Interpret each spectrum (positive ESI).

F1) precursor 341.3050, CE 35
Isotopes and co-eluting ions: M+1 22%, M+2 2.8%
strong (>30%): 57.070 [C4H9+] 71.085 [C5H11+] 85.101 [C6H13+] 95.085 [C7H11+] 341.304 [C21H41O3+ precursor]
medium (5-30%): 55.054 [C4H7+] 57.033 [C3H5O+] 67.054 [C5H7+] 69.070 [C5H9+] 81.070 [C6H9+] 83.085 [C6H11+] 97.101 [C7H13+] 109.101 [C8H13+] 123.116 [C9H15+]
weak (<5%): 89.059 103.075 111.116 [C8H15+]
Call: Composition C21H41O3+; not identified further. Retention 1.1 min.

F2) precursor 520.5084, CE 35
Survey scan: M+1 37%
strong (>30%): 264.268 [C18H34N+]
medium (5-30%): 252.268 [C17H34N+] 265.271 282.279 [C18H36NO+] 520.508 [C34H66NO2+ precursor]
weak (<5%): 82.065 [C5H8N+]
Call: [M+H-H2O]+ of Cer 18:1;O2/16:0, C34H67NO3 (rule-based lipid annotation). Retention 1.1 min.

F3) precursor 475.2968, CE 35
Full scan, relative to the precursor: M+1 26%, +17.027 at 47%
strong (>30%): 251.046 [C12H12O4P+] 307.109 [C16H20O4P+] 363.171 [C20H28O4P+]
medium (5-30%): 57.070 [C4H9+] 252.050 364.175 419.234 [C24H36O4P+ (loss of C4H8)]
weak (<5%): 308.113 475.296 [C28H44O4P+ precursor]
Call: Ion C28H44O4P+, likely [M+H]+ of C28H43O4P; structure open. Retention 0.9 min.
Chance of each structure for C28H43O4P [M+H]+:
- 0.49 bis(2,4-ditert-butylphenyl) hydrogen phosphate, CC(C)(C)c1ccc(OP(=O)(O)Oc2ccc(C(C)(C)C)cc2C(C)(C)C)c(C(C)(C)C)c1
- 0.04 bis(3,5-ditert-butylphenyl) hydrogen phosphate, CC(C)(C)c1cc(OP(=O)(O)Oc2cc(C(C)(C)C)cc(C(C)(C)C)c2)cc(C(C)(C)C)c1
- 0.04 CC(C)(C)CC(C)(C)c1ccc(OP(=O)(O)Oc2ccc(C(C)(C)CC(C)(C)C)cc2)cc1
- 0.03 bis(2,6-ditert-butylphenyl) hydrogen phosphate, CC(C)(C)c1cccc(C(C)(C)C)c1OP(=O)(O)Oc1c(C(C)(C)C)cccc1C(C)(C)C
- 0.40 not listed

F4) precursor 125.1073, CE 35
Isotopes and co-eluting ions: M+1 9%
strong (>30%): 69.044 [C3H5N2+ (loss of C4H8)] 125.107 [C7H13N2+ precursor]
medium (5-30%): 42.034 [C2H4N+ (loss of C5H9N)] 57.070 [C4H9+ (loss of C3H4N2)] 84.044 95.060 [C5H7N2+ (loss of C2H6)] 109.076 [C6H9N2+ (loss of CH4)] 110.084
weak (<5%): 41.038 [C3H5+ (loss of C4H8N2)] 43.018 43.037 83.060 [C4H7N2+ (loss of C3H6)] 84.063
Call: Composition C7H13N2+; not identified further. Class: Azoles. Retention 0.9 min.

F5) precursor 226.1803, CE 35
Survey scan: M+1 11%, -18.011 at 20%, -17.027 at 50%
strong (>30%): 55.054 [C4H7+] 67.054 [C5H7+] 79.054 [C6H7+] 81.070 [C6H9+] 93.070 [C7H9+] 95.085 [C7H11+] 107.085 [C8H11+]
medium (5-30%): 57.070 [C4H9+] 69.070 [C5H9+] 83.085 [C6H11+] 91.054 [C7H7+] 97.064 [C6H9O+] 97.101 [C7H13+] 105.070 [C8H9+] 109.101 [C8H13+] 111.080 [C7H11O+] 121.101 [C9H13+] 131.085 [C10H11+ (loss of C3H13NO2)] 147.117 [C11H15+ (loss of C2H9NO2)] 163.148 [C12H19+ (loss of CH5NO2)] 173.132 [C13H17+ (loss of 2 H2O + NH3)] 226.180 [C13H24NO2+ precursor]
Call: Composition C13H24NO2+; not identified further. Retention 1.1 min.

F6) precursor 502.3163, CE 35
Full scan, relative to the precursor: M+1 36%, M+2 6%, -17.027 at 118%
strong (>30%): 133.101 [C10H13+]
medium (5-30%): 85.065 [C5H9O+] 91.054 [C7H7+] 111.080 [C7H11O+] 127.075 [C7H11O2+] 149.096 [C10H13O+] 153.091 [C9H13O2+] 171.101 [C9H15O3+] 189.112 [C9H17O4+] 264.268 [C18H34N+]
weak (<5%): 81.070 109.065 134.104 147.080 337.201 [C19H29O5+]
Call: Composition C29H44NO6+; not identified further. Class: Benzene and substituted derivatives. Retention 1.1 min.

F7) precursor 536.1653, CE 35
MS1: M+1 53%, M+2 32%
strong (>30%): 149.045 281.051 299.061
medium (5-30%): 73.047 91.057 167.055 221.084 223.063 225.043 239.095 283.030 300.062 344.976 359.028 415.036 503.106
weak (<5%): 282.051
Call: Unassigned. Retention 1.0 min.

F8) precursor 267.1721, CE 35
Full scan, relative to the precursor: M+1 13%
strong (>30%): 98.984 [H4O4P+]
medium (5-30%): 107.049
Call: Putatively Tributyl phosphate (C12H27O4P, [M+H]+): CCCCOP(=O)(OCCCC)OCCCC. (Organic phosphoric acids and derivatives). Retention 1.0 min.

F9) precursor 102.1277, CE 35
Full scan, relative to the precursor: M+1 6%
strong (>30%): 58.065 [C3H8N+ (loss of C3H8)] 102.127 [C6H16N+ precursor]
medium (5-30%): 43.018 46.065 [C2H8N+ (loss of C4H8)] 61.028 72.081 [C4H10N+ (loss of C2H6)] 74.096 [C4H12N+ (loss of C2H4)]
weak (<5%): 42.034 44.049 [C2H6N+ (loss of C4H10)] 61.039
Call: Composition C6H16N+; not identified further. Class: Organonitrogen compounds. Retention 0.9 min.

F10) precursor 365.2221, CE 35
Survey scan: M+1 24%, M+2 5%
strong (>30%): 251.081 [C15H11N2O2+] 252.089 [C15H12N2O2+•] 253.097 [C15H13N2O2+] 365.222 [C23H29N2O2+ precursor]
medium (5-30%): 57.070 [C4H9+] 71.085 [C5H11+] 208.075 [C14H10NO+] 209.059 [C14H9O2+] 225.078 235.063 235.087 [C15H11N2O+] 236.070 [C15H10NO2+] 238.073 [C14H10N2O2+•] 266.100 350.199
weak (<5%): 207.068 223.087 [C14H11N2O+] 254.100 265.097 [C16H13N2O2+]
Call: Ion C23H29N2O2+, likely [M+H]+ of C23H28N2O2; structure open. Retention 1.0 min.
Chance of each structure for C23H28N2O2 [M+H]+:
- 0.47 1-(methylamino)-4-(octylamino)anthracene-9,10-dione, CCCCCCCCNc1ccc(NC)c2c1C(=O)c1ccccc1C2=O
- 0.18 1-(2-ethylhexylamino)-4-(methylamino)anthracene-9,10-dione, CCCCC(CC)CNc1ccc(NC)c2c1C(=O)c1ccccc1C2=O
- 0.35 not listed

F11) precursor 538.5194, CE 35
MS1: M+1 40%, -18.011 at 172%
strong (>30%): 264.268 [C18H34N+]
medium (5-30%): 252.268 [C17H34N+] 265.272 282.279 [C18H36NO+] 520.508 [C34H66NO2+ (loss of H2O)]
weak (<5%): 82.065 [C5H8N+]
Call: Level 3: Cer 18:1;O2/16:0 | C34H67NO3 | [M+H]+. Double-bond positions are not determined. Retention 1.1 min.

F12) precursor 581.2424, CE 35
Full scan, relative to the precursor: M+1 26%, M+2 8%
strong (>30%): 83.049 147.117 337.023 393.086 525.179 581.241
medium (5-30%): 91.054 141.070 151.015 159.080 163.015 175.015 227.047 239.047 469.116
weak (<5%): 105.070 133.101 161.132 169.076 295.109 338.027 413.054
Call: No annotation. Retention 1.0 min.

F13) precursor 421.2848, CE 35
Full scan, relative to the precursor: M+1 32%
strong (>30%): 251.081 [C15H11N2O2+]
medium (5-30%): 239.081 [C14H11N2O2+] 252.085 308.152 309.159 [C19H21N2O2+] 350.198 421.284 [C27H37N2O2+ precursor]
weak (<5%): 351.204
Call: Ion C27H37N2O2+, likely [M+H]+ of C27H36N2O2; structure open. Class: Anthracenes. Retention 1.0 min.
Chance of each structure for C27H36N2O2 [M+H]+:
- 0.10 1-(2-ethylhexylamino)-4-(pentylamino)anthracene-9,10-dione, CCCCCNc1ccc(NCC(CC)CCCC)c2c1C(=O)c1ccccc1C2=O
- 0.09 CCCCCCCCNc1ccc(NCCCCC)c2c1C(=O)c1ccccc1C2=O (in silico)
- 0.09 CCCCC(CC)CNc1ccc(NCCC(C)C)c2c1C(=O)c1ccccc1C2=O
- 0.72 not listed

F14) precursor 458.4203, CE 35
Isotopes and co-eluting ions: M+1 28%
strong (>30%): 98.096 [C6H12N+] 156.138 [C9H18NO+] 174.149 [C9H20NO2+] 458.420 [C27H56NO4+ precursor]
medium (5-30%): 57.070 [C4H9+] 59.049 [C3H7O+] 71.085 [C5H11+] 81.070 [C6H9+] 114.091 [C6H12NO+] 116.107 [C6H14NO+] 325.310 [C21H41O2+]
weak (<5%): 69.070 85.101 [C6H13+] 95.085 [C7H11+] 175.152
Call: Composition C27H56NO4+; not identified further. Class: Fatty Acyls. Retention 1.1 min.

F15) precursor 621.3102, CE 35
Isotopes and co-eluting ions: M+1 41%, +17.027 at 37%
strong (>30%): 223.052 [C11H12O3P+] 271.205 [C19H27O+] 279.114 [C15H20O3P+] 335.177 [C19H28O3P+] 509.184 [C25H35O7P2+]
medium (5-30%): 83.049 [C5H7O+] 147.020 [C5H8O3P+] 147.117 [C11H15+] 159.080 [C11H11O+] 175.015 [C6H8O4P+] 213.163 [C16H21+] 215.143 [C15H19O+] 241.062 [C11H14O4P+] 297.125 [C15H22O4P+] 337.023 397.059 [C17H19O7P2+] 433.153 [C19H31O7P2+] 453.122 [C21H27O7P2+] 525.179 565.247 [C29H43O7P2+ (loss of C4H8)] 581.242 621.309 [C33H51O7P2+ precursor]
Call: Ion C33H51O7P2+, likely [M+H]+ of C33H50O7P2; structure open. Class: Benzene and substituted derivatives. Retention 1.0 min.
Chance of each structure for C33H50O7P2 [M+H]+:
- 0.30 CC(C)(C)c1ccc(OP2OCC3(CO2)COP(=O)(Oc2ccc(C(C)(C)C)cc2C(C)(C)C)OC3)c(C(C)(C)C)c1
- 0.04 CC(C)(C)c1ccc(OP2(=O)OCC3(CO2)COP(=O)(c2ccc(C(C)(C)C)cc2C(C)(C)C)OC3)c(C(C)(C)C)c1 (in silico)
- 0.66 not listed

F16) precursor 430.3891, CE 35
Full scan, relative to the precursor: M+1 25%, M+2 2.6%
strong (>30%): 98.096 [C6H12N+] 156.138 [C9H18NO+] 174.149 [C9H20NO2+] 430.388 [C25H52NO4+ precursor]
medium (5-30%): 57.070 [C4H9+] 59.049 [C3H7O+] 71.085 [C5H11+] 81.070 [C6H9+] 95.085 [C7H11+] 114.091 [C6H12NO+] 116.107 [C6H14NO+] 175.152 297.279 [C19H37O2+]
weak (<5%): 55.054 69.070 83.085 85.101 [C6H13+] 96.081 109.101 138.128 298.282
Call: Composition C25H52NO4+; not identified further. Class: Fatty Acyls. Retention 1.1 min.

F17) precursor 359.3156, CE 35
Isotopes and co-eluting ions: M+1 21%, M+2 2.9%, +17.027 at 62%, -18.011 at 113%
strong (>30%): 57.070 [C4H9+] 71.085 [C5H11+] 81.070 [C6H9+] 85.101 [C6H13+] 95.085 [C7H11+]
medium (5-30%): 55.054 [C4H7+] 57.033 [C3H5O+] 67.054 [C5H7+] 69.070 [C5H9+] 83.085 [C6H11+] 97.101 [C7H13+] 109.101 [C8H13+] 111.116 [C8H15+] 123.116 [C9H15+] 137.132 [C10H17+] 267.268 341.304 [C21H41O3+ (loss of H2O)]
weak (<5%): 75.044 [C3H7O2+] 285.279 [C18H37O2+ (loss of C3H6O2)]
Call: MG 18:0, C21H42O4, [M+H]+ (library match). Branching and the place of the chain on the backbone are not determined. Class: monoacylglycerol. Retention 1.1 min.

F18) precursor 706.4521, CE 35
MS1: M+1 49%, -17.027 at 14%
strong (>30%): 85.028 [C4H5O2+] 175.112 [C12H15O+] 221.117 [C13H17O3+] 259.169 [C17H23O2+] 395.242 [C22H35O6+] 671.415 [C39H59O9+ (loss of H2O + NH3)]
medium (5-30%): 83.049 [C5H7O+] 161.096 [C11H13O+] 165.054 [C9H9O3+] 193.122 [C12H17O2+] 203.106 [C13H15O2+] 219.086 [C9H15O6+] 277.180 [C17H25O3+] 413.253 [C22H37O7+] 495.258 [C26H39O9+] 689.425 [C39H61O10+ (loss of NH3)]
weak (<5%): 133.101 [C10H13+] 179.106 222.120 396.246 615.353 672.417
Call: Tentative composition C39H64NO10+. Retention 1.1 min.

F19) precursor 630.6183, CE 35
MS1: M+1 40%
strong (>30%): 264.268 [C18H34N+]
medium (5-30%): 82.065 [C5H8N+] 252.268 [C17H34N+] 262.253 [C18H32N+] 265.271 282.279 [C18H36NO+] 630.617 [C42H80NO2+ precursor]
Call: Lipid: Cer 18:1;O2/24:1 (C42H81NO3, [M+H-H2O]+). Double-bond positions are not determined. Retention 1.1 min.

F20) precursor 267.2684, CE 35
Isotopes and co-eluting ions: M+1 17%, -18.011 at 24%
strong (>30%): 57.070 [C4H9+] 71.085 [C5H11+] 81.070 [C6H9+] 95.085 [C7H11+] 98.984
medium (5-30%): 55.054 [C4H7+] 67.054 [C5H7+] 69.070 [C5H9+] 83.085 [C6H11+] 85.101 [C6H13+] 97.101 [C7H13+] 107.049 109.101 [C8H13+] 123.117 [C9H15+]
weak (<5%): 111.117
Call: Composition C18H35O+; not identified further. Retention 1.1 min.

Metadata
Organism or sample type: Homo sapiens
Mass spectrometer: Thermo Orbitrap Fusion Lumos Tribrid
Material: CAR-T cells
Health: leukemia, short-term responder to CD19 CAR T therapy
Method: HILIC positive mode
Treatment: rapamycin (mTOR inhibitor)
This injection: outcome: Short term responders
Dataset: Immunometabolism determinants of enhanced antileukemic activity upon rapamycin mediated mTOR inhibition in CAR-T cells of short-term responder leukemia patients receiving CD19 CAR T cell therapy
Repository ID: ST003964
